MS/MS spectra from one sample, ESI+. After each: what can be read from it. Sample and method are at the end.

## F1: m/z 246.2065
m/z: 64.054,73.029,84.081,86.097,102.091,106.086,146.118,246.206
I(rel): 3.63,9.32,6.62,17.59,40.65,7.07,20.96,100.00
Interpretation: Tentative composition C13H28NO3+. Confidence 0.81. Eluted at 0.4 min.
Chance of each structure for C13H27NO3 [M+H]+: CC1(C)CC(O)CC(C)(C)N1CCOCCO (in silico): 0.07 | CC(C)(O)CON1C(C)(C)CC(O)CC1(C)C: 0.04 | not listed: 0.89
Annotated peaks: 246.206 C13H28NO3+ precursor | 146.118 C7H16NO2+ | 106.086 C4H12NO2+ | 102.091 C5H12NO+ | 86.097 C5H12N+ | 84.081 C5H10N+ | 73.029 C3H5O2+

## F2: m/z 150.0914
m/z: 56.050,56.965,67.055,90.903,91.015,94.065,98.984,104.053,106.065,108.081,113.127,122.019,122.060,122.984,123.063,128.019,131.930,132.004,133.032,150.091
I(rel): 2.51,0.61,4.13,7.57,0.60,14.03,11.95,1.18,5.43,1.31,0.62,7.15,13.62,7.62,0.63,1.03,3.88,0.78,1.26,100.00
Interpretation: Ion formula C9H12NO+; adduct and structure open. Confidence 0.93. Eluted at 0.4 min.
Annotated peaks: 150.091 C9H12NO+ precursor | 122.060 C7H8NO+ (C2H4 lost) | 108.081 C7H10N+ (C2H2O lost) | 106.065 C7H8N+ (C2H4O lost) | 94.065 C6H8N+ (C3H4O lost) | 67.055 C5H7+ (C4H5NO lost) | 56.050 C3H6N+ (C6H6O lost)

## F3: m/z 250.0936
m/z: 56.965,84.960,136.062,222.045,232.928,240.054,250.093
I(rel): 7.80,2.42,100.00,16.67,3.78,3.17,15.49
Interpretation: Ion formula C10H12N5O3+; adduct and structure open. Another ion of the same compound would help confirm this. Confidence 0.97. Eluted at 0.5 min.
Annotated peaks: 250.093 C10H12N5O3+ precursor | 136.062 C5H6N5+

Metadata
Source: Mus musculus
Mass spectrometer: Q Exactive
Preparation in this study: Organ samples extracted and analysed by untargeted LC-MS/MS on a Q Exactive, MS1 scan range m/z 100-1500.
This injection: sex: female; material: lung
Data set: ABX 3D Mouse Plates 22-28
Tags: 3DMouse
